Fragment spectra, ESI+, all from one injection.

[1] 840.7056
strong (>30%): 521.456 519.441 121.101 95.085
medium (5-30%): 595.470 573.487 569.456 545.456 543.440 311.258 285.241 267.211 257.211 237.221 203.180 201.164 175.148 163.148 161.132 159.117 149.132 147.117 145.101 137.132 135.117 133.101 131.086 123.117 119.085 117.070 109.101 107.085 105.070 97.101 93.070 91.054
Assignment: triacylglycerol; TG 50:6; C53H90O6; [M+NH4]+. Only the total of carbons and double bonds is known. Elutes at 25.9 min.
Peak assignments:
595.470 = C39H63O4+
573.487 = C37H65O4+
569.456 = C37H61O4+
545.456 = C35H61O4+
543.440 = C35H59O4+
521.456 = C33H61O4+
519.441 = C33H59O4+
311.258 = C19H35O3+
267.211 = C20H27+
257.211 = C15H29O3+
237.221 = C16H29O+
203.180 = C15H23+
201.164 = C15H21+
175.148 = C13H19+
163.148 = C12H19+
161.132 = C12H17+
159.117 = C12H15+
149.132 = C11H17+
147.117 = C11H15+
145.101 = C11H13+
137.132 = C10H17+
135.117 = C10H15+
133.101 = C10H13+
131.086 = C10H11+
123.117 = C9H15+
121.101 = C9H13+
119.085 = C9H11+
117.070 = C9H9+
109.101 = C8H13+
107.085 = C8H11+
105.070 = C8H9+
97.101 = C7H13+
95.085 = C7H11+
93.070 = C7H9+
91.054 = C7H7+

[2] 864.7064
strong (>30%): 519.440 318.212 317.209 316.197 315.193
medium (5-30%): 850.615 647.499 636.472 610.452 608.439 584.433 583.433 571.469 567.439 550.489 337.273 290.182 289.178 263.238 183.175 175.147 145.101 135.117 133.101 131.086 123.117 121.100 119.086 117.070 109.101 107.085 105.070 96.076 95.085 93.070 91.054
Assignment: Level 3: TG 52:8 | C55H90O6 | [M+NH4]+. Sum composition; the individual chains are not resolved. Elutes at 25.6 min.
Peak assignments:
583.433 = C37H59O5+
567.439 = C37H59O4+
519.440 = C33H59O4+
337.273 = C21H37O3+
183.175 = C12H23O+
145.101 = C11H13+
135.117 = C10H15+
133.101 = C10H13+
131.086 = C10H11+
123.117 = C9H15+
121.100 = C9H13+
119.086 = C9H11+
117.070 = C9H9+
109.101 = C8H13+
107.085 = C8H11+
105.070 = C8H9+
95.085 = C7H11+
93.070 = C7H9+
91.054 = C7H7+

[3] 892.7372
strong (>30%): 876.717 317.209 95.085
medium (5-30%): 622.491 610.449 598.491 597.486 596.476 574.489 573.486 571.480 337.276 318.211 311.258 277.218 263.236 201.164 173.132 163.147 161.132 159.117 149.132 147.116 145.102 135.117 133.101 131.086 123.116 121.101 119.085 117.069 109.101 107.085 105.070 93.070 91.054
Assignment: Likely formula C57H94O6 ([M+NH4]+, ion C57H98NO6+). Likely class: Glycerolipids. Elutes at 26.0 min.
Peak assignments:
876.717 = C57H96O6+•
597.486 = C39H65O4+
573.486 = C37H65O4+
337.276 = C24H35N+•
311.258 = C19H35O3+
263.236 = C18H31O+
201.164 = C15H21+
173.132 = C13H17+
163.147 = C12H19+
161.132 = C12H17+
159.117 = C12H15+
149.132 = C11H17+
147.116 = C11H15+
145.102 = C11H13+
135.117 = C10H15+
133.101 = C10H13+
131.086 = C10H11+
123.116 = C9H15+
121.101 = C9H13+
119.085 = C9H11+
117.069 = C9H9+
109.101 = C8H13+
107.085 = C8H11+
105.070 = C8H9+
95.085 = C7H11+
93.070 = C7H9+
91.054 = C7H7+

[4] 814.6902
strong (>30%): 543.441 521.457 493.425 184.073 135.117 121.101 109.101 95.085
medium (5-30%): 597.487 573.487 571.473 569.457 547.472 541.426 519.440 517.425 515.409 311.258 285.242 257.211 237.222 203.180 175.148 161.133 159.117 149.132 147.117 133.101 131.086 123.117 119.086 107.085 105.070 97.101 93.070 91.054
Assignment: Level 3: TG 48:5 | C51H88O6 | [M+NH4]+. Elutes at 25.7 min.
Peak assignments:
597.487 = C39H65O4+
573.487 = C37H65O4+
571.473 = C37H63O4+
569.457 = C37H61O4+
547.472 = C35H63O4+
543.441 = C35H59O4+
541.426 = C35H57O4+
521.457 = C33H61O4+
519.440 = C33H59O4+
517.425 = C33H57O4+
515.409 = C33H55O4+
493.425 = C31H57O4+
311.258 = C19H35O3+
285.242 = C17H33O3+
257.211 = C15H29O3+
237.222 = C16H29O+
203.180 = C15H23+
175.148 = C13H19+
161.133 = C12H17+
159.117 = C12H15+
149.132 = C11H17+
147.117 = C11H15+
135.117 = C10H15+
133.101 = C10H13+
131.086 = C10H11+
123.117 = C9H15+
121.101 = C9H13+
119.086 = C9H11+
109.101 = C8H13+
107.085 = C8H11+
105.070 = C8H9+
97.101 = C7H13+
95.085 = C7H11+
93.070 = C7H9+
91.054 = C7H7+

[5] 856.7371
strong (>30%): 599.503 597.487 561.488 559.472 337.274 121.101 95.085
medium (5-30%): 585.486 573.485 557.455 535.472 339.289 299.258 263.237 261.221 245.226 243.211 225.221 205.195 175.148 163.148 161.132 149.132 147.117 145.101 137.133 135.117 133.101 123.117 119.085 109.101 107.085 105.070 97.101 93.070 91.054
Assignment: triacylglycerol; TG 51:5; C54H94O6; [M+NH4]+. Elutes at 26.5 min.
Peak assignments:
599.503 = C39H67O4+
597.487 = C39H65O4+
585.486 = C38H65O4+
573.485 = C37H65O4+
561.488 = C36H65O4+
559.472 = C36H63O4+
557.455 = C36H61O4+
535.472 = C34H63O4+
339.289 = C21H39O3+
337.274 = C21H37O3+
299.258 = C18H35O3+
263.237 = C18H31O+
261.221 = C18H29O+
245.226 = C18H29+
243.211 = C18H27+
225.221 = C15H29O+
205.195 = C15H25+
175.148 = C13H19+
163.148 = C12H19+
161.132 = C12H17+
149.132 = C11H17+
147.117 = C11H15+
145.101 = C11H13+
137.133 = C10H17+
135.117 = C10H15+
133.101 = C10H13+
123.117 = C9H15+
121.101 = C9H13+
119.085 = C9H11+
109.101 = C8H13+
107.085 = C8H11+
105.070 = C8H9+
97.101 = C7H13+
95.085 = C7H11+
93.070 = C7H9+
91.054 = C7H7+

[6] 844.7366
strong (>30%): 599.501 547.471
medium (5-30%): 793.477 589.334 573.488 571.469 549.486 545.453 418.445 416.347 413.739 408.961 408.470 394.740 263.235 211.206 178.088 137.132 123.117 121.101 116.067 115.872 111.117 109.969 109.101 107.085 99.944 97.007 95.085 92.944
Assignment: [M+NH4]+ of TG 50:4, C53H94O6 (rule-based lipid annotation). Elutes at 26.6 min.
Peak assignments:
599.501 = C39H67O4+
573.488 = C37H65O4+
549.486 = C35H65O4+
547.471 = C35H63O4+
211.206 = C14H27O+
137.132 = C10H17+
123.117 = C9H15+
121.101 = C9H13+
111.117 = C8H15+
109.101 = C8H13+
107.085 = C8H11+
95.085 = C7H11+

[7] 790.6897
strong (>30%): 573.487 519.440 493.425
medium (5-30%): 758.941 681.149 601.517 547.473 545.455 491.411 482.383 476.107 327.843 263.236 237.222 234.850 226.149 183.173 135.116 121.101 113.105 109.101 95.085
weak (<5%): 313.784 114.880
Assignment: triacylglycerol; TG 46:3; C49H88O6; [M+NH4]+. Sum composition; the individual chains are not resolved. Elutes at 25.9 min.
Peak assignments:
601.517 = C39H69O4+
573.487 = C37H65O4+
547.473 = C35H63O4+
545.455 = C35H61O4+
519.440 = C33H59O4+
493.425 = C31H57O4+
491.411 = C31H55O4+
482.383 = C28H52NO5+
263.236 = C18H31O+
135.116 = C10H15+
121.101 = C9H13+
109.101 = C8H13+
95.085 = C7H11+

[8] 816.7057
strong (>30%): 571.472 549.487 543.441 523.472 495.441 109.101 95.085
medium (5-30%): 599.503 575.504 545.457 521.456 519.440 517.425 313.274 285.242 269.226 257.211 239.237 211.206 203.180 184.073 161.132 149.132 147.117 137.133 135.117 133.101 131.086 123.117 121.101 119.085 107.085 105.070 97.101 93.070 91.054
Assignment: triacylglycerol; TG 48:4; C51H90O6; [M+NH4]+. Elutes at 26.4 min.
Peak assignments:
599.503 = C39H67O4+
575.504 = C37H67O4+
571.472 = C37H63O4+
549.487 = C35H65O4+
545.457 = C35H61O4+
543.441 = C35H59O4+
523.472 = C33H63O4+
521.456 = C33H61O4+
519.440 = C33H59O4+
517.425 = C33H57O4+
495.441 = C31H59O4+
313.274 = C19H37O3+
285.242 = C17H33O3+
269.226 = C20H29+
257.211 = C15H29O3+
239.237 = C16H31O+
211.206 = C14H27O+
203.180 = C15H23+
161.132 = C12H17+
149.132 = C11H17+
147.117 = C11H15+
137.133 = C10H17+
135.117 = C10H15+
133.101 = C10H13+
131.086 = C10H11+
123.117 = C9H15+
121.101 = C9H13+
119.085 = C9H11+
109.101 = C8H13+
107.085 = C8H11+
105.070 = C8H9+
97.101 = C7H13+
95.085 = C7H11+
93.070 = C7H9+
91.054 = C7H7+

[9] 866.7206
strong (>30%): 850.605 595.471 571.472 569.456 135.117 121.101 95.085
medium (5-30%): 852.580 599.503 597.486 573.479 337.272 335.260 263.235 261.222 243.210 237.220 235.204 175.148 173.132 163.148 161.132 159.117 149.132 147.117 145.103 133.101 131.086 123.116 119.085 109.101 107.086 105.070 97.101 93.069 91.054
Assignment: Lipid: TG 52:7 (C55H92O6, [M+NH4]+). Elutes at 25.7 min.
Peak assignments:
599.503 = C39H67O4+
597.486 = C39H65O4+
595.471 = C39H63O4+
571.472 = C37H63O4+
569.456 = C37H61O4+
261.222 = C18H29O+
243.210 = C18H27+
237.220 = C16H29O+
175.148 = C13H19+
173.132 = C13H17+
163.148 = C12H19+
161.132 = C12H17+
159.117 = C12H15+
149.132 = C11H17+
147.117 = C11H15+
135.117 = C10H15+
133.101 = C10H13+
131.086 = C10H11+
123.116 = C9H15+
121.101 = C9H13+
119.085 = C9H11+
109.101 = C8H13+
107.086 = C8H11+
105.070 = C8H9+
97.101 = C7H13+
95.085 = C7H11+
93.069 = C7H9+
91.054 = C7H7+

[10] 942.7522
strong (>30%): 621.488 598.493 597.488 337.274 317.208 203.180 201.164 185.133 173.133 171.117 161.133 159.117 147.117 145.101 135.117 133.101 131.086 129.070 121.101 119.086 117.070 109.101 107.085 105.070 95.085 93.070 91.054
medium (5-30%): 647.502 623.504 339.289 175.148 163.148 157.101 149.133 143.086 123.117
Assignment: triacylglycerol; TG 58:11; C61H96O6; [M+NH4]+. Elutes at 26.0 min.
Peak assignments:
647.502 = C43H67O4+
623.504 = C41H67O4+
621.488 = C41H65O4+
597.488 = C39H65O4+
339.289 = C21H39O3+
337.274 = C21H37O3+
203.180 = C15H23+
201.164 = C15H21+
185.133 = C14H17+
175.148 = C13H19+
173.133 = C13H17+
171.117 = C13H15+
163.148 = C12H19+
161.133 = C12H17+
159.117 = C12H15+
157.101 = C12H13+
149.133 = C11H17+
147.117 = C11H15+
145.101 = C11H13+
143.086 = C11H11+
135.117 = C10H15+
133.101 = C10H13+
131.086 = C10H11+
129.070 = C10H9+
123.117 = C9H15+
121.101 = C9H13+
119.086 = C9H11+
117.070 = C9H9+
109.101 = C8H13+
107.085 = C8H11+
105.070 = C8H9+
95.085 = C7H11+
93.070 = C7H9+
91.054 = C7H7+

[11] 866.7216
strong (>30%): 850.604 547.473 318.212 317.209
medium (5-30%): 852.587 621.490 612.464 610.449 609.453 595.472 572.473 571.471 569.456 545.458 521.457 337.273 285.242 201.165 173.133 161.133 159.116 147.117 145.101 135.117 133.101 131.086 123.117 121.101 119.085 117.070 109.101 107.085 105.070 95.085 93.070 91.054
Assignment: [M+NH4]+ of TG 52:7, C55H92O6 (rule-based lipid annotation). Only the total of carbons and double bonds is known. Elutes at 26.1 min.
Peak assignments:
612.464 = C38H62NO5+
609.453 = C39H61O5+
595.472 = C39H63O4+
571.471 = C37H63O4+
569.456 = C37H61O4+
547.473 = C35H63O4+
521.457 = C33H61O4+
337.273 = C21H37O3+
285.242 = C17H33O3+
173.133 = C13H17+
161.133 = C12H17+
159.116 = C12H15+
147.117 = C11H15+
145.101 = C11H13+
135.117 = C10H15+
133.101 = C10H13+
131.086 = C10H11+
123.117 = C9H15+
121.101 = C9H13+
119.085 = C9H11+
117.070 = C9H9+
109.101 = C8H13+
107.085 = C8H11+
105.070 = C8H9+
95.085 = C7H11+
93.070 = C7H9+
91.054 = C7H7+

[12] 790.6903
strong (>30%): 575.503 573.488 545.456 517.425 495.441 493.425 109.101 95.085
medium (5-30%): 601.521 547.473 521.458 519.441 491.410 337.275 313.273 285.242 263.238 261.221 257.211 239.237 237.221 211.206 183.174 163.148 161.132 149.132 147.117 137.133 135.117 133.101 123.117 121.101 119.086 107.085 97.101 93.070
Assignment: Lipid: TG 46:3 (C49H88O6, [M+NH4]+). Elutes at 26.0 min.
Peak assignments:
575.503 = C37H67O4+
573.488 = C37H65O4+
547.473 = C35H63O4+
545.456 = C35H61O4+
521.458 = C33H61O4+
519.441 = C33H59O4+
517.425 = C33H57O4+
495.441 = C31H59O4+
493.425 = C31H57O4+
491.410 = C31H55O4+
313.273 = C19H37O3+
285.242 = C17H33O3+
263.238 = C18H31O+
261.221 = C18H29O+
257.211 = C15H29O3+
239.237 = C16H31O+
237.221 = C16H29O+
211.206 = C14H27O+
183.174 = C12H23O+
163.148 = C12H19+
161.132 = C12H17+
149.132 = C11H17+
147.117 = C11H15+
137.133 = C10H17+
135.117 = C10H15+
133.101 = C10H13+
123.117 = C9H15+
121.101 = C9H13+
119.086 = C9H11+
109.101 = C8H13+
107.085 = C8H11+
97.101 = C7H13+
95.085 = C7H11+
93.070 = C7H9+

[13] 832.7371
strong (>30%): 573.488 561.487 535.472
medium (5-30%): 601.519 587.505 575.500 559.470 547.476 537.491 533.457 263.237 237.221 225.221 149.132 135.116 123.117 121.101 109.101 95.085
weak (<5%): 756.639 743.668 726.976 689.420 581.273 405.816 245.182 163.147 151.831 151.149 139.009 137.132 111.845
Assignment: triacylglycerol; TG 49:3; C52H94O6; [M+NH4]+. Elutes at 26.8 min.
Peak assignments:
743.668 = C52H87O2+ loss of H11NO4
601.519 = C39H69O4+
587.505 = C38H67O4+
573.488 = C37H65O4+
561.487 = C36H65O4+
559.470 = C36H63O4+
535.472 = C34H63O4+
533.457 = C34H61O4+
263.237 = C18H31O+
237.221 = C16H29O+
225.221 = C15H29O+
151.149 = C11H19+
149.132 = C11H17+
137.132 = C10H17+
135.116 = C10H15+
123.117 = C9H15+
121.101 = C9H13+
109.101 = C8H13+
95.085 = C7H11+

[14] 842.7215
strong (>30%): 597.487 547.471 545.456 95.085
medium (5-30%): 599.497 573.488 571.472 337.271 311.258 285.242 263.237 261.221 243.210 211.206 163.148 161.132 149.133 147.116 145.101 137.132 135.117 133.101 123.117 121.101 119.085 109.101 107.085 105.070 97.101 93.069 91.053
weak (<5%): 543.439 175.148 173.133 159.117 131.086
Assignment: [M+NH4]+ of TG 50:5, C53H92O6 (rule-based lipid annotation). Sum composition; the individual chains are not resolved. Elutes at 26.2 min.
Peak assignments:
597.487 = C39H65O4+
573.488 = C37H65O4+
571.472 = C37H63O4+
547.471 = C35H63O4+
545.456 = C35H61O4+
543.439 = C35H59O4+
311.258 = C19H35O3+
285.242 = C17H33O3+
263.237 = C18H31O+
261.221 = C18H29O+
243.210 = C18H27+
211.206 = C14H27O+
175.148 = C13H19+
173.133 = C13H17+
163.148 = C12H19+
161.132 = C12H17+
159.117 = C12H15+
149.133 = C11H17+
147.116 = C11H15+
145.101 = C11H13+
137.132 = C10H17+
135.117 = C10H15+
133.101 = C10H13+
131.086 = C10H11+
123.117 = C9H15+
121.101 = C9H13+
119.085 = C9H11+
109.101 = C8H13+
107.085 = C8H11+
105.070 = C8H9+
97.101 = C7H13+
95.085 = C7H11+
93.069 = C7H9+
91.053 = C7H7+

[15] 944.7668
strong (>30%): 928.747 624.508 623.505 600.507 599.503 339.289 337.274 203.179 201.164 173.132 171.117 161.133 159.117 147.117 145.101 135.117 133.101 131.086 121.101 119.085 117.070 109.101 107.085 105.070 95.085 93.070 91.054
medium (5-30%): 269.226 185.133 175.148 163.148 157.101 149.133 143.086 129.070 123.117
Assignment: Lipid: TG 58:10 (C61H98O6, [M+NH4]+). Only the total of carbons and double bonds is known. Elutes at 26.4 min.
Peak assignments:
623.505 = C41H67O4+
599.503 = C39H67O4+
339.289 = C21H39O3+
337.274 = C21H37O3+
269.226 = C20H29+
203.179 = C15H23+
201.164 = C15H21+
185.133 = C14H17+
175.148 = C13H19+
173.132 = C13H17+
171.117 = C13H15+
163.148 = C12H19+
161.133 = C12H17+
159.117 = C12H15+
157.101 = C12H13+
149.133 = C11H17+
147.117 = C11H15+
145.101 = C11H13+
143.086 = C11H11+
135.117 = C10H15+
133.101 = C10H13+
131.086 = C10H11+
129.070 = C10H9+
123.117 = C9H15+
121.101 = C9H13+
119.085 = C9H11+
117.070 = C9H9+
109.101 = C8H13+
107.085 = C8H11+
105.070 = C8H9+
95.085 = C7H11+
93.070 = C7H9+
91.054 = C7H7+

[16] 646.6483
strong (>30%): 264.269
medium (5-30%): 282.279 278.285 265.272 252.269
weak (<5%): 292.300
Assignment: Cer 18:1;O2/25:0, C43H85NO3, [M+H-H2O]+; ceramide by its class-specific fragments. Double-bond positions are not determined. Elutes at 25.5 min.
Peak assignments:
292.300 = C20H38N+
282.279 = C18H36NO+
278.285 = C19H36N+
264.269 = C18H34N+
252.269 = C17H34N+

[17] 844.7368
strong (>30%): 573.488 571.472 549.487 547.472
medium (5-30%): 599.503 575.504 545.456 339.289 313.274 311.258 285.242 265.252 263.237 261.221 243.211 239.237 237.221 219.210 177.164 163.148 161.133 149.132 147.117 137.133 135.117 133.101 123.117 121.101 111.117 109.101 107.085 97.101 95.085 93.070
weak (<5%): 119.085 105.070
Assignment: triacylglycerol; TG 50:4; C53H94O6; [M+NH4]+. Elutes at 26.8 min.
Peak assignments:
599.503 = C39H67O4+
575.504 = C37H67O4+
573.488 = C37H65O4+
571.472 = C37H63O4+
549.487 = C35H65O4+
547.472 = C35H63O4+
545.456 = C35H61O4+
339.289 = C21H39O3+
313.274 = C19H37O3+
311.258 = C19H35O3+
285.242 = C17H33O3+
265.252 = C18H33O+
263.237 = C18H31O+
261.221 = C18H29O+
243.211 = C18H27+
239.237 = C16H31O+
237.221 = C16H29O+
219.210 = C16H27+
177.164 = C13H21+
163.148 = C12H19+
161.133 = C12H17+
149.132 = C11H17+
147.117 = C11H15+
137.133 = C10H17+
135.117 = C10H15+
133.101 = C10H13+
123.117 = C9H15+
121.101 = C9H13+
119.085 = C9H11+
111.117 = C8H15+
109.101 = C8H13+
107.085 = C8H11+
105.070 = C8H9+
97.101 = C7H13+
95.085 = C7H11+
93.070 = C7H9+

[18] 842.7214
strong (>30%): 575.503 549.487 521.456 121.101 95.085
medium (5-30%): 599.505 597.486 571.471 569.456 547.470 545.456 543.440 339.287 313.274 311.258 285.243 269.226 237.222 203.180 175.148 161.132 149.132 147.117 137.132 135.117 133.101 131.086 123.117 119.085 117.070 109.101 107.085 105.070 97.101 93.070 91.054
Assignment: triacylglycerol; TG 50:5; C53H92O6; [M+NH4]+. Sum composition; the individual chains are not resolved. Elutes at 26.4 min.
Peak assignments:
599.505 = C39H67O4+
597.486 = C39H65O4+
575.503 = C37H67O4+
571.471 = C37H63O4+
569.456 = C37H61O4+
549.487 = C35H65O4+
547.470 = C35H63O4+
545.456 = C35H61O4+
543.440 = C35H59O4+
521.456 = C33H61O4+
313.274 = C19H37O3+
311.258 = C19H35O3+
285.243 = C17H33O3+
269.226 = C20H29+
237.222 = C16H29O+
203.180 = C15H23+
175.148 = C13H19+
161.132 = C12H17+
149.132 = C11H17+
147.117 = C11H15+
137.132 = C10H17+
135.117 = C10H15+
133.101 = C10H13+
131.086 = C10H11+
123.117 = C9H15+
121.101 = C9H13+
119.085 = C9H11+
117.070 = C9H9+
109.101 = C8H13+
107.085 = C8H11+
105.070 = C8H9+
97.101 = C7H13+
95.085 = C7H11+
93.070 = C7H9+
91.054 = C7H7+

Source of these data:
Organism: Homo sapiens
Study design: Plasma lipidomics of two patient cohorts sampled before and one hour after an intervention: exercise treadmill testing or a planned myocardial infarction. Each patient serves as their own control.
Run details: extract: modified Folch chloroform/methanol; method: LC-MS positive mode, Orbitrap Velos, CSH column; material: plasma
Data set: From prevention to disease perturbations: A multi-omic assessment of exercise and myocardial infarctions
